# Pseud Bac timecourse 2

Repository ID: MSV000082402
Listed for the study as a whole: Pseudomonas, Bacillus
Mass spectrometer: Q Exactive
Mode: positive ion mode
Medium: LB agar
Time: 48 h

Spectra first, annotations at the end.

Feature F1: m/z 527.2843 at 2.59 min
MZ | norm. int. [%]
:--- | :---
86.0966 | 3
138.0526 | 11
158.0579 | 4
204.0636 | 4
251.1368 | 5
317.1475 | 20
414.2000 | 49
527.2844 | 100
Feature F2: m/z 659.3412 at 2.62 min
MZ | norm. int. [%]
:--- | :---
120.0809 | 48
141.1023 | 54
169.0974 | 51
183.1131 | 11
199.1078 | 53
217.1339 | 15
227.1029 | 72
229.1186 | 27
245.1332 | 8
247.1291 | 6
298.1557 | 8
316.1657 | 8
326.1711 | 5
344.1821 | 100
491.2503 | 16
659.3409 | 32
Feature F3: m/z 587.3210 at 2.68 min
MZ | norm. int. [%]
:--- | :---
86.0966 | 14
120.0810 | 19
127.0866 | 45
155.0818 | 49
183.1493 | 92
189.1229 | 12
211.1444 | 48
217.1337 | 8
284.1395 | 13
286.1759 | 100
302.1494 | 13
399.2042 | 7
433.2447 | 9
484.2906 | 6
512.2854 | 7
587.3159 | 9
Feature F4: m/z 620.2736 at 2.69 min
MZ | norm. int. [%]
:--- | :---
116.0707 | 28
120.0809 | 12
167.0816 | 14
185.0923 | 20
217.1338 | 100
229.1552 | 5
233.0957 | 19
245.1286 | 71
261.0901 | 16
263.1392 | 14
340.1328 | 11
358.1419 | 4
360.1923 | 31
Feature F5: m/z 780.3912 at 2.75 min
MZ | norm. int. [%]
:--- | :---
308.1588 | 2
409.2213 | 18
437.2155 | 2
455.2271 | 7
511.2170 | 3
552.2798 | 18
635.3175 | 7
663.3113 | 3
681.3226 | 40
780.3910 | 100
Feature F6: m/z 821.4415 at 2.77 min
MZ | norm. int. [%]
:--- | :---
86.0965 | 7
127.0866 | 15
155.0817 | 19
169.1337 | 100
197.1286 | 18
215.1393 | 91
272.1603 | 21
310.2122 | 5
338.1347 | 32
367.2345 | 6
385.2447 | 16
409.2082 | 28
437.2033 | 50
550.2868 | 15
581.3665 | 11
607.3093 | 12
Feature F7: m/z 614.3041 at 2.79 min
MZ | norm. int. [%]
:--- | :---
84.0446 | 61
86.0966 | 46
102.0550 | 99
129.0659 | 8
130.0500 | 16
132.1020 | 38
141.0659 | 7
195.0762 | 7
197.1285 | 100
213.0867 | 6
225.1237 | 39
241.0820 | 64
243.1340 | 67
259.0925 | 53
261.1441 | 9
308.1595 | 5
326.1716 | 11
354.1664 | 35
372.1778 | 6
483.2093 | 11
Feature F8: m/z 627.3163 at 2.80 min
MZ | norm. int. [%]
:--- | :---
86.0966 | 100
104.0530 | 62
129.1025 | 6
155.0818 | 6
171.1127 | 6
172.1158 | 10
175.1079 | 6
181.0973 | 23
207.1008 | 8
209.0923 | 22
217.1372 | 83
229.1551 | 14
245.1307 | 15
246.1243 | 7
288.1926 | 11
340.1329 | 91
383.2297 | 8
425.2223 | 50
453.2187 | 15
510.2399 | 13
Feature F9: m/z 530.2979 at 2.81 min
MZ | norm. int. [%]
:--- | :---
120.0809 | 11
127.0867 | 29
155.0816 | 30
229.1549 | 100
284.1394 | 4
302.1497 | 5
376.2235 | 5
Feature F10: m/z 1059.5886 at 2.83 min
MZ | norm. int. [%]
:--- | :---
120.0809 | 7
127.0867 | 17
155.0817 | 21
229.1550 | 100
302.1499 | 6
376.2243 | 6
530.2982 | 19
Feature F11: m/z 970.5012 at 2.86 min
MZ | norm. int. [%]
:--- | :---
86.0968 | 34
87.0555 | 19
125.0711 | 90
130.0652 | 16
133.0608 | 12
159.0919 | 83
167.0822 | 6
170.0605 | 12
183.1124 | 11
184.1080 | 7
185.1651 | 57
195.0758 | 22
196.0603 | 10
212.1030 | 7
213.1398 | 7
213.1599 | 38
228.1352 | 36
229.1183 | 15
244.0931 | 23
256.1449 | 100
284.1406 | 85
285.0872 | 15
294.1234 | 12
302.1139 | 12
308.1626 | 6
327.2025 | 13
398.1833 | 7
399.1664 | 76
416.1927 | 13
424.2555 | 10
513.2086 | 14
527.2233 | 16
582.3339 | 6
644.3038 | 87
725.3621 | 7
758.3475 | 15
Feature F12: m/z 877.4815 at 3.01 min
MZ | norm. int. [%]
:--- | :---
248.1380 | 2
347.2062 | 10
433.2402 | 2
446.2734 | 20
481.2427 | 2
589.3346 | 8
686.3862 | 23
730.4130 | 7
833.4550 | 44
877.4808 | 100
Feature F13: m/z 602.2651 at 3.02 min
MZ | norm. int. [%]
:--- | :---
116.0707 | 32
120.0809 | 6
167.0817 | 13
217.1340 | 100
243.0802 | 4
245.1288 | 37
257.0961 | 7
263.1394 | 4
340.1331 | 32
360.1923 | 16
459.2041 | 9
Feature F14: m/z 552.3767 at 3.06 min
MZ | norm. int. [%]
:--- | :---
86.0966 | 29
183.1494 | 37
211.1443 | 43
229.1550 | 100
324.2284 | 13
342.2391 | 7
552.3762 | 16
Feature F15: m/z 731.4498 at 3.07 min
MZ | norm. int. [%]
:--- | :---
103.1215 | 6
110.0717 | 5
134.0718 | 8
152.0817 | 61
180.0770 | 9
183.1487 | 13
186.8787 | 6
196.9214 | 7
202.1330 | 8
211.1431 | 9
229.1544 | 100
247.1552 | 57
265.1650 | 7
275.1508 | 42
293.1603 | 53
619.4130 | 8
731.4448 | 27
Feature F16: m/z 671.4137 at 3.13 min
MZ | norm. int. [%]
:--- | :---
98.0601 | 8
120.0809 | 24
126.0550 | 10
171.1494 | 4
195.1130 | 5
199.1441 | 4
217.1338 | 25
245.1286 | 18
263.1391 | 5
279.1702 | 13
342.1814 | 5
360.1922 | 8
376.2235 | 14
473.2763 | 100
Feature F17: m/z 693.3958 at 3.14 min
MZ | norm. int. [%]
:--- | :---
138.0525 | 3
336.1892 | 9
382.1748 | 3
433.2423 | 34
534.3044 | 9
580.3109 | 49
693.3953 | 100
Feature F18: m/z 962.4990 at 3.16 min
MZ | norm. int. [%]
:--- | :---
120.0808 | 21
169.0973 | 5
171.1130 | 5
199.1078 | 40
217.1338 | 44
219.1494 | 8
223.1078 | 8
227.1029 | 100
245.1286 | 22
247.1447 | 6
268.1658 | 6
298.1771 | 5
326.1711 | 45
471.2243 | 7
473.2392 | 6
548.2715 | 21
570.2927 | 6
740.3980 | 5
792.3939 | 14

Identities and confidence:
F1 (527.2843): C26H40N4NaO6+; most likely C26H40N4O6 as [M+Na]+. No structure assigned.
Peaks: 86.0966: C5H12N+ | 138.0526: C5H9NNaO2+ | 158.0579: C8H9NNaO+ | 204.0636: C9H11NNaO3+ | 251.1368: C11H20N2NaO3+ | 317.1475: C15H22N2NaO4+ | 414.2000: C20H29N3NaO5+ | 527.2844: precursor
Structure candidates for C26H40N4O6 [M+Na]+, most likely first: 0.12 CCC(C)C(NC(=O)C1CCCN1C(=O)C(NC(=O)C(N)Cc1ccc(O)cc1)C(C)CC)C(=O)O | 0.03 CCC(C)C(NC(=O)C1CCCN1C(=O)C(CC(C)C)NC(=O)C(N)Cc1ccc(O)cc1)C(=O)O (in silico) | 0.85 not listed
F2 (659.3412): C32H47N6O9+; most likely C32H46N6O9 as [M+H]+. No structure assigned. Class: Carboxylic acids and derivatives.
Peaks: 120.0809: C8H10N+ | 141.1023: C7H13N2O+ | 169.0974: C8H13N2O2+ | 183.1131: C9H15N2O2+ | 199.1078: C9H15N2O3+ | 217.1339: C13H17N2O+ | 227.1029: C10H15N2O4+ | 229.1186: C10H17N2O4+ | 245.1332: C19H17+ | 247.1291: C10H19N2O5+ | 298.1557: C17H20N3O2+ | 316.1657: C17H22N3O3+ | 326.1711: C15H24N3O5+ | 344.1821: C15H26N3O6+ | 491.2503: C24H35N4O7+ | 659.3409: precursor
Structure candidates for C32H46N6O9 [M+H]+, most likely first: 0.23 CC(N)C(=O)N1CCCC1C(=O)NC(Cc1ccccc1)C(=O)N1CCCC1C(=O)NC(CCC(=O)O)C(=O)NC(C(=O)O)C(C)C (in silico) | 0.77 not listed
F3 (587.3210): C29H43N6O7+; most likely C29H42N6O7 as [M+H]+. No structure assigned. Class: Polypeptides.
Peaks: 86.0966: C5H12N+ | 120.0810: C8H10N+ | 127.0866: C6H11N2O+ | 155.0818: C7H11N2O2+ | 183.1493: C10H19N2O+ | 189.1229: C8H17N2O3+ | 211.1444: C11H19N2O2+ | 217.1337: C13H17N2O+ | 284.1395: C16H18N3O2+ | 286.1759: C13H24N3O4+ | 302.1494: C16H20N3O3+ | 399.2042: C21H27N4O4+ | 433.2447: C22H33N4O5+ | 484.2906: C26H38N5O4+ | 512.2854: C27H38N5O5+ | 587.3159: precursor
Structure candidates for C29H42N6O7 [M+H]+, most likely first: 0.13 CC(C)CC(NC(=O)C1CCCN1C(=O)C(Cc1ccccc1)NC(=O)C1CCCN1C(=O)CN)C(=O)NCC(=O)O (in silico) | 0.06 CCC(C)C(NC(=O)C1CCCN1C(=O)C(Cc1ccccc1)NC(=O)C1CCCN1C(=O)CN)C(=O)NCC(=O)O (in silico) | 0.81 not listed
F4 (620.2736): C29H42N5O8S+; most likely C29H41N5O8S as [M+H]+. No structure assigned. Class: Polypeptides.
Peaks: 116.0707: C5H10NO2+ | 120.0809: C8H10N+ | 167.0816: C8H11N2O2+ | 185.0923: C8H13N2O3+ | 217.1338: C13H17N2O+ | 229.1552: C11H21N2O3+ | 245.1286: C14H17N2O2+ | 263.1392: C14H19N2O3+
Structure candidates for C29H41N5O8S [M+H]+, most likely first: 0.23 CSCCC(NC(=O)C(N)CCC(=O)O)C(=O)N1CCCC1C(=O)NC(Cc1ccccc1)C(=O)N1CCCC1C(=O)O (in silico) | 0.77 not listed
F5 (780.3912): C37H55N7NaO10+; most likely C37H55N7O10 as [M+Na]+. No structure assigned. Class: Carboxylic acids and derivatives.
Peaks: 663.3113: C32H44N6NaO8+ | 780.3910: precursor
Structure candidates for C37H55N7O10 [M+Na]+, most likely first: 0.21 CC(NC(=O)C(N)C(C)C)C(=O)N1CCCC1C(=O)NC(Cc1ccccc1)C(=O)N1CCCC1C(=O)NC(CCC(=O)O)C(=O)NC(C(=O)O)C(C)C (in silico) | 0.79 not listed
F6 (821.4415): C38H61N8O12+; most likely C38H60N8O12 as [M+H]+. No structure assigned.
Peaks: 86.0965: C5H12N+ | 127.0866: C6H11N2O+ | 155.0817: C7H11N2O2+ | 169.1337: C9H17N2O+ | 197.1286: C10H17N2O2+ | 215.1393: C10H19N2O3+ | 272.1603: C12H22N3O4+ | 310.2122: C16H28N3O3+ | 338.1347: C15H20N3O6+
Structure candidates for C38H60N8O12 [M+H]+, most likely first: 0.20 CC(C)CC(NC(=O)C(NC(=O)C1CCCN1C(=O)C(CCC(=O)O)NC(=O)C1CCC(=O)N1)C(C)C)C(=O)NCC(=O)N1CCCC1C(=O)NC(C(=O)O)C(C)C (in silico) | 0.80 not listed
F7 (614.3041): C27H44N5O11+; most likely C27H43N5O11 as [M+H]+. No structure assigned. Class: Polypeptides.
Peaks: 84.0446: C4H6NO+ | 86.0966: C5H12N+ | 102.0550: C4H8NO2+ | 129.0659: C5H9N2O2+ | 130.0500: C5H8NO3+ | 132.1020: C6H14NO2+ | 141.0659: C6H9N2O2+ | 195.0762: C9H11N2O3+ | 197.1285: C10H17N2O2+ | 213.0867: C9H13N2O4+ | 225.1237: C11H17N2O3+ | 241.0820: C10H13N2O5+ | 243.1340: C11H19N2O4+ | 259.0925: C10H15N2O6+ | 261.1441: C11H21N2O5+ | 308.1595: C15H22N3O4+ | 326.1716: C15H24N3O5+ | 354.1664: C16H24N3O6+ | 372.1778: C16H26N3O7+ | 483.2093: C21H31N4O9+
Structure candidates for C27H43N5O11 [M+H]+, most likely first: 0.11 CC(C)CC(NC(=O)C(CCC(=O)O)NC(=O)C(CCC(=O)O)NC(=O)C(CC(C)C)NC(=O)C1CCC(=O)N1)C(=O)O (in silico) | 0.05 CCC(C)C(NC(=O)C(CCC(=O)O)NC(=O)C(CCC(=O)O)NC(=O)C(NC(=O)C1CCC(=O)N1)C(C)CC)C(=O)O (in silico) | 0.84 not listed
F8 (627.3163): C28H47N6O8S+; most likely C28H46N6O8S as [M+H]+. No structure assigned.
Peaks: 86.0966: C5H12N+ | 104.0530: C4H10NS+ | 129.1025: C6H13N2O+ | 155.0818: C7H11N2O2+ | 171.1127: C8H15N2O2+ | 172.1158: C9H18NS+ | 175.1079: C7H15N2O3+ | 181.0973: C9H13N2O2+ | 209.0923: C10H13N2O3+ | 217.1372: C10H21N2OS+ | 229.1551: C11H21N2O3+ | 246.1243: C13H16N3O2+ | 288.1926: C13H26N3O4+ | 383.2297: C18H31N4O5+ | 510.2399: C23H36N5O6S+
F9 (530.2979): C27H40N5O6+; most likely C27H39N5O6 as [M+H]+. No structure assigned. Class: Polypeptides.
Peaks: 120.0809: C8H10N+ | 127.0867: C6H11N2O+ | 155.0816: C7H11N2O2+ | 229.1549: C11H21N2O3+ | 284.1394: C16H18N3O2+ | 302.1497: C16H20N3O3+ | 376.2235: C20H30N3O4+
Structure candidates for C27H39N5O6 [M+H]+, most likely first: 0.49 CCC(C)C(NC(=O)C1CCCN1C(=O)C(Cc1ccccc1)NC(=O)C1CCCN1C(=O)CN)C(=O)O | 0.21 CC(C)CC(NC(=O)C1CCCN1C(=O)C(Cc1ccccc1)NC(=O)C1CCCN1C(=O)CN)C(=O)O | 0.30 not listed
F10 (1059.5886): Composition C54H79N10O12+; not identified further. Class: Polypeptides.
Peaks: 120.0809: C8H10N+ | 127.0867: C6H11N2O+ | 155.0817: C7H11N2O2+ | 229.1550: C11H21N2O3+ | 302.1499: C16H20N3O3+
Structure candidates for C27H39N5O6 [2M+H]+, most likely first: 0.30 CCC(C)C(NC(=O)C1CCCN1C(=O)C(Cc1ccccc1)NC(=O)C1CCCN1C(=O)CN)C(=O)O | 0.21 CC(C)CC(NC(=O)C1CCCN1C(=O)C(Cc1ccccc1)NC(=O)C1CCCN1C(=O)CN)C(=O)O | 0.49 not listed
F11 (970.5012): C45H68N11O13+; most likely C45H67N11O13 as [M+H]+. No structure assigned. Class: Polypeptides.
Peaks: 86.0968: C5H12N+ | 87.0555: C3H7N2O+ | 125.0711: C6H9N2O+ | 130.0652: C9H8N+ | 133.0608: C4H9N2O3+ | 159.0919: C10H11N2+ | 167.0822: C8H11N2O2+ | 170.0605: C11H8NO+ | 183.1124: C9H15N2O2+ | 184.1080: C8H14N3O2+ | 185.1651: C10H21N2O+ | 195.0758: C9H11N2O3+ | 196.0603: C9H10NO4+ | 212.1030: C9H14N3O3+ | 213.1398: C14H17N2+ | 213.1599: C11H21N2O2+ | 228.1352: C10H18N3O3+ | 229.1183: C10H17N2O4+ | 244.0931: C9H14N3O5+ | 256.1449: C15H18N3O+ | 284.1406: C16H18N3O2+ | 285.0872: C15H13N2O4+ | 294.1234: C17H16N3O2+ | 308.1626: C16H18N7+
F12 (877.4815): C43H66N8NaO10+; most likely C43H66N8O10 as [M+Na]+. No structure assigned. Class: Polypeptides.
Structure candidates for C43H66N8O10 [M+Na]+, most likely first: 0.48 CC(C)C(NC(=O)C(NC(=O)C1CCCN1C(=O)C(N)C(C)O)C(C)C)C(=O)NC(C(=O)N1CCCC1C(=O)N1CCCC1C(=O)NC(Cc1ccccc1)C(=O)O)C(C)C | 0.52 not listed
F13 (602.2651): C29H40N5O7S+; most likely C29H39N5O7S as [M+H]+. No structure assigned.
Peaks: 116.0707: C5H10NO2+ | 120.0809: C8H10N+ | 167.0817: C8H11N2O2+ | 217.1340: C13H17N2O+ | 245.1288: C14H17N2O2+ | 263.1394: C14H19N2O3+ | 340.1331: C15H22N3O4S+ | 459.2041: C26H27N4O4+
Structure candidates for C29H39N5O7S [M+H]+, most likely first: 0.22 CSCCC(NC(=O)C1CCC(=O)N1)C(=O)N1CCCC1C(=O)NC(Cc1ccccc1)C(=O)N1CCCC1C(=O)O (in silico) | 0.78 not listed
F14 (552.3767): C28H50N5O6+; most likely C28H49N5O6 as [M+H]+. No structure assigned. Class: Carboxylic acids and derivatives.
Peaks: 86.0966: C5H12N+ | 183.1494: C10H19N2O+ | 211.1443: C11H19N2O2+ | 229.1550: C11H21N2O3+ | 324.2284: C17H30N3O3+ | 342.2391: C17H32N3O4+ | 552.3762: precursor
Structure candidates for C28H49N5O6 [M+H]+, most likely first: 0.33 CC(C)CC(N)C(=O)N1CCCC1C(=O)NC(CC(C)C)C(=O)N1CCCC1C(=O)NC(CC(C)C)C(=O)O | 0.10 CCC(C)C(N)C(=O)N1CCCC1C(=O)NC(C(=O)N1CCCC1C(=O)NC(C(=O)O)C(C)CC)C(C)CC (in silico) | 0.57 not listed
F15 (731.4498): Unassigned.
F16 (671.4137): C35H55N6O7+; most likely C35H54N6O7 as [M+H]+. No structure assigned. Class: Polypeptides.
Peaks: 98.0601: C5H8NO+ | 120.0809: C8H10N+ | 126.0550: C6H8NO2+ | 171.1494: C9H19N2O+ | 195.1130: C10H15N2O2+ | 199.1441: C10H19N2O2+ | 217.1338: C13H17N2O+ | 245.1286: C14H17N2O2+ | 263.1391: C14H19N2O3+ | 279.1702: C15H23N2O3+ | 342.1814: C19H24N3O3+ | 360.1922: C19H26N3O4+ | 376.2235: C20H30N3O4+ | 473.2763: C25H37N4O5+
Structure candidates for C35H54N6O7 [M+H]+, most likely first: 0.47 CC(C)CC(NC(=O)C(Cc1ccccc1)NC(=O)C1CCCN1C(=O)C1CCCN1C(=O)C(NC(=O)C(N)C(C)C)C(C)C)C(=O)O | 0.03 CCC(C)C(NC(=O)C(Cc1ccccc1)NC(=O)C1CCCN1C(=O)C1CCCN1C(=O)C(NC(=O)C(N)C(C)C)C(C)C)C(=O)O (in silico) | 0.50 not listed
F17 (693.3958): C35H54N6NaO7+; most likely C35H54N6O7 as [M+Na]+. No structure assigned. Class: Polypeptides.
Peaks: 138.0525: C5H9NNaO2+ | 534.3044: C28H41N5NaO4+ | 693.3953: precursor
Structure candidates for C35H54N6O7 [M+Na]+, most likely first: 0.45 CC(C)CC(NC(=O)C(Cc1ccccc1)NC(=O)C1CCCN1C(=O)C1CCCN1C(=O)C(NC(=O)C(N)C(C)C)C(C)C)C(=O)O | 0.05 CCC(C)C(NC(=O)C(Cc1ccccc1)NC(=O)C1CCCN1C(=O)C1CCCN1C(=O)C(NC(=O)C(N)C(C)C)C(C)C)C(=O)O (in silico) | 0.50 not listed
F18 (962.4990): C48H68N9O12+; most likely C48H67N9O12 as [M+H]+. No structure assigned. Class: Carboxylic acids and derivatives.
Peaks: 120.0808: C8H10N+ | 169.0973: C8H13N2O2+ | 171.1130: C8H15N2O2+ | 199.1078: C9H15N2O3+ | 217.1338: C13H17N2O+ | 219.1494: C13H19N2O+ | 223.1078: C11H15N2O3+ | 227.1029: C10H15N2O4+ | 245.1286: C14H17N2O2+ | 247.1447: C14H19N2O2+ | 268.1658: C13H22N3O3+ | 326.1711: C15H24N3O5+
Structure candidates for C48H67N9O12 [M+H]+, most likely first: 0.11 CC(NC(=O)C(N)C(C)C)C(=O)N1CCCC1C(=O)NC(Cc1ccccc1)C(=O)N1CCCC1C(=O)NC(CCC(=O)O)C(=O)NC(C(=O)NC(Cc1ccccc1)C(=O)NCC(=O)O)C(C)C (in silico) | 0.89 not listed
